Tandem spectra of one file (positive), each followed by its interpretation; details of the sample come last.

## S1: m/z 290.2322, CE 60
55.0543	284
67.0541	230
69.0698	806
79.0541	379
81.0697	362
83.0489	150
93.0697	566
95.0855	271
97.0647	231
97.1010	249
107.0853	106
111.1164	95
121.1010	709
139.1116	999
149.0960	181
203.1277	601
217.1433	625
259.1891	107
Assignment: The ion is C15H32NO4+. It comes off at 9.7 min.
Fragment ions: 55.0543 C4H7+; 67.0541 C5H7+; 69.0698 C5H9+; 79.0541 C6H7+; 81.0697 C6H9+; 83.0489 C5H7O+; 93.0697 C7H9+; 95.0855 C7H11+; 97.0647 C6H9O+; 97.1010 C7H13+; 107.0853 C8H11+; 111.1164 C8H15+; 121.1010 C9H13+; 139.1116 C9H15O+; 149.0960 C10H13O+; 203.1277 C10H19O4+ (C5H13N lost); 217.1433 C11H21O4+ (C4H11N lost); 259.1891 C14H27O4+ (CH5N lost)

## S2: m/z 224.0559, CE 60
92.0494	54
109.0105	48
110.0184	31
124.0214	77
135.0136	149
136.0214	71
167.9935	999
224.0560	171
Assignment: Likely formula C11H13NS2 ([M+H]+, ion C11H14NS2+). It comes off at 9.8 min.
Fragment ions: 92.0494 C6H6N+; 109.0105 C6H5S+; 124.0214 C6H6NS+; 135.0136 C7H5NS+•; 136.0214 C7H6NS+ (C4H8S lost); 167.9935 C7H6NS2+ (C4H8 lost); 224.0560 C11H14NS2+ precursor
Possible structures for C11H13NS2 [M+H]+ (probability): Butylcaptax, CCCCSc1nc2ccccc2s1 (0.31); other (0.69)

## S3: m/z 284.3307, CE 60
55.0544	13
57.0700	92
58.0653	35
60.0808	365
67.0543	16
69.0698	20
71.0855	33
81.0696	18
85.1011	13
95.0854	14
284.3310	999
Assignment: Likely formula C19H42N ([M]+, ion C19H42N+). It comes off at 9.9 min.
Fragment ions: 57.0700 C4H9+; 58.0653 C3H8N+; 60.0808 C3H10N+; 69.0698 C5H9+; 71.0855 C5H11+; 284.3310 C19H42N+ precursor
Possible structures for C19H42N [M]+ (probability): cetrimonium, CCCCCCCCCCCCCCCC[N+](C)(C)C (0.17); other (0.83)

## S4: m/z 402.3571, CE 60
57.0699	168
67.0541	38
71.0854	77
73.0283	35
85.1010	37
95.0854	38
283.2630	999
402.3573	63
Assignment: The ion is C23H48NO4+. It comes off at 10.1 min.
Fragment ions: 57.0699 C4H9+; 71.0854 C5H11+; 283.2630 C18H35O2+; 402.3573 C23H48NO4+ precursor

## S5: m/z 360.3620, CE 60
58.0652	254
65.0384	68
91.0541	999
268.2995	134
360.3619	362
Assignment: Cetalkonium, CCCCCCCCCCCCCCCC[N+](C)(C)Cc1ccccc1 or a close isomer (C25H46N, [M]+). It comes off at 10.1 min.
Fragment ions: 58.0652 C3H8N+; 65.0384 C5H5+; 91.0541 C7H7+; 268.2995 C18H38N+ (C7H8 lost); 360.3619 C25H46N+ precursor
Possible structures for C25H46N [M]+ (probability): Cetalkonium, CCCCCCCCCCCCCCCC[N+](C)(C)Cc1ccccc1 (0.97); other (0.03)

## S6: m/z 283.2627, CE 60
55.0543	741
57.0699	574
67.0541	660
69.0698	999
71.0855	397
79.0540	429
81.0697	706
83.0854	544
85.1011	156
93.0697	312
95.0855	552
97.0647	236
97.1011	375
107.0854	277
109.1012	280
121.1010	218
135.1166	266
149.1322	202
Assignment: C18H34O2, seen as [M+H]+: FA 18:1. Double-bond position and branching are not determined. It comes off at 10.2 min.
Fragment ions: 55.0543 C4H7+; 57.0699 C4H9+; 67.0541 C5H7+; 69.0698 C5H9+; 71.0855 C5H11+; 79.0540 C6H7+; 81.0697 C6H9+; 83.0854 C6H11+; 85.1011 C6H13+; 93.0697 C7H9+; 95.0855 C7H11+; 97.0647 C6H9O+; 97.1011 C7H13+; 107.0854 C8H11+; 109.1012 C8H13+; 121.1010 C9H13+; 135.1166 C10H15+; 149.1322 C11H17+

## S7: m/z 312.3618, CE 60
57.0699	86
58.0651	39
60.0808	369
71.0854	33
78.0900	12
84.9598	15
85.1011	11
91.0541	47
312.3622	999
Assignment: The ion is C21H46N+. Class: Organonitrogen compounds. It comes off at 10.3 min.
Fragment ions: 57.0699 C4H9+; 58.0651 C3H8N+; 60.0808 C3H10N+; 71.0854 C5H11+; 312.3622 C21H46N+ precursor

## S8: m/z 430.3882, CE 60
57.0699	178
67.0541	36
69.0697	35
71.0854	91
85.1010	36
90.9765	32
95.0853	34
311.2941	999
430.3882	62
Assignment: The ion is C25H52NO4+. It comes off at 10.4 min.
Fragment ions: 57.0699 C4H9+; 71.0854 C5H11+; 311.2941 C20H39O2+; 430.3882 C25H52NO4+ precursor

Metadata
Acquired on: Thermo Q Exactive Orbitrap
Method: positive mode
Run type: standard
Material: cytokinins mix
Run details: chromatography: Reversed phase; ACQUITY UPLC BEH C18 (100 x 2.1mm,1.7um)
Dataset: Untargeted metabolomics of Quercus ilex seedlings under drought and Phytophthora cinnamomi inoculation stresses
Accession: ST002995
